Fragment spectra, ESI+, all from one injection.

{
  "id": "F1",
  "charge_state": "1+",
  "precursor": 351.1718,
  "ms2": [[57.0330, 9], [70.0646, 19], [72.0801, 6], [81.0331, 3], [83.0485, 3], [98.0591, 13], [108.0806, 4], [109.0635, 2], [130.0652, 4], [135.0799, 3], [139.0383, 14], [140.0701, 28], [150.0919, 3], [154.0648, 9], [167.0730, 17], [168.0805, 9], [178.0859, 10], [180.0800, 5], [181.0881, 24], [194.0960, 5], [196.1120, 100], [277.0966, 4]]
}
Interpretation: Likely formula C21H22N2O3 ([M+H]+, ion C21H23N2O3+). Confidence 0.93. It comes off at 461 s.
Peaks: 57.0330 C3H5O+ | 70.0646 C4H8N+ | 72.0801 C4H10N+ | 98.0591 C5H8NO+ | 139.0383 C7H7O3+ | 140.0701 C7H10NO2+ | 154.0648 C11H8N+ (loss of C10H15NO3) | 167.0730 C12H9N+• | 168.0805 C12H10N+ (loss of C9H13NO3) | 178.0859 C10H12NO2+ (loss of C11H11NO) | 180.0800 C13H10N+ (loss of C8H13NO3) | 181.0881 C13H11N+• | 194.0960 C14H12N+ (loss of C7H11NO3) | 196.1120 C14H14N+ (loss of C7H9NO3) | 277.0966 C17H13N2O2+ (loss of C4H10O)

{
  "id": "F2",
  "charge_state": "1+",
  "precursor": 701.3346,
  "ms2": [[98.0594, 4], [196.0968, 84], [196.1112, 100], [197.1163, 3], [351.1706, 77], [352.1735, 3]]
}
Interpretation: Unassigned. It comes off at 462 s.

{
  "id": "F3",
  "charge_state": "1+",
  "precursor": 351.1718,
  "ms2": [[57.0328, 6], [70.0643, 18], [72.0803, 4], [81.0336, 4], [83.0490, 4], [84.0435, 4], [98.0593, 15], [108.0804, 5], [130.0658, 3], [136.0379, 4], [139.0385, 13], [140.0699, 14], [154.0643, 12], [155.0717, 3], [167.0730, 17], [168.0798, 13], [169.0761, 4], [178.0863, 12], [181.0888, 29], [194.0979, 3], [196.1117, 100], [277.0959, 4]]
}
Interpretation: Likely formula C21H22N2O3 ([M+H]+, ion C21H23N2O3+). Confidence 0.93. It comes off at 466 s.
Peaks: 57.0328 C3H5O+ | 70.0643 C4H8N+ | 72.0803 C4H10N+ | 81.0336 C5H5O+ | 98.0593 C5H8NO+ | 108.0804 C7H10N+ | 136.0379 C7H6NO2+ | 139.0385 C7H7O3+ | 140.0699 C7H10NO2+ | 154.0643 C11H8N+ (loss of C10H15NO3) | 167.0730 C12H9N+• | 168.0798 C12H10N+ (loss of C9H13NO3) | 178.0863 C10H12NO2+ (loss of C11H11NO) | 181.0888 C13H11N+• | 196.1117 C14H14N+ (loss of C7H9NO3) | 277.0959 C17H13N2O2+ (loss of C4H10O)

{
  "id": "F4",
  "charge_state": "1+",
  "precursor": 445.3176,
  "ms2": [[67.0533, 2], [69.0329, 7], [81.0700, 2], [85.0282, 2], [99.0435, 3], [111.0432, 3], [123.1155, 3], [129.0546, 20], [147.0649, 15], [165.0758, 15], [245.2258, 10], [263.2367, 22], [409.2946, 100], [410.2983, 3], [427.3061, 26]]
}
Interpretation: Likely formula C24H44O7 ([M+H]+, ion C24H45O7+). Confidence 0.87. It comes off at 458 s.
Peaks: 69.0329 C4H5O+ | 129.0546 C6H9O3+ | 147.0649 C6H11O4+ | 165.0758 C6H13O5+ | 263.2367 C18H31O+ (loss of C6H14O6) | 409.2946 C24H41O5+ (loss of 2 H2O) | 427.3061 C24H43O6+ (loss of H2O)

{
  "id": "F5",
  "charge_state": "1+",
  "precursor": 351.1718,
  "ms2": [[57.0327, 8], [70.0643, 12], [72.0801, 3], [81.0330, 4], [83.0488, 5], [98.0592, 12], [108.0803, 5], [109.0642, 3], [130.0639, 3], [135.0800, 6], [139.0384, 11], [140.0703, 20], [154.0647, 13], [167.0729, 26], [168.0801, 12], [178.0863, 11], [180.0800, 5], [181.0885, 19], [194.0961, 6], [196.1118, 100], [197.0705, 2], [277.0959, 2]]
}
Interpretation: Likely formula C21H22N2O3 ([M+H]+, ion C21H23N2O3+). Confidence 0.93. It comes off at 464 s.
Peaks: 57.0327 C3H5O+ | 70.0643 C4H8N+ | 83.0488 C5H7O+ | 98.0592 C5H8NO+ | 108.0803 C7H10N+ | 135.0800 C9H11O+ | 139.0384 C7H7O3+ | 140.0703 C7H10NO2+ | 154.0647 C11H8N+ (loss of C10H15NO3) | 167.0729 C12H9N+• | 168.0801 C12H10N+ (loss of C9H13NO3) | 178.0863 C10H12NO2+ (loss of C11H11NO) | 180.0800 C13H10N+ (loss of C8H13NO3) | 181.0885 C13H11N+• | 194.0961 C14H12N+ (loss of C7H11NO3) | 196.1118 C14H14N+ (loss of C7H9NO3)

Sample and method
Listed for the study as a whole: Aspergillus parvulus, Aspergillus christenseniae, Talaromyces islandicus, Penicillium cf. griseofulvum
MS platform: 6545 Q-TOF LC/MS
Study design: Screening of filamentous fungi for production of quinones (toluquinone, terreic acid, anthraquinones) on several agar and liquid media. Extracts of colonies, agar or supernatant were analysed by UHPLC-DAD-QTOF MS to see which strains and media yield the quinones.
Dataset: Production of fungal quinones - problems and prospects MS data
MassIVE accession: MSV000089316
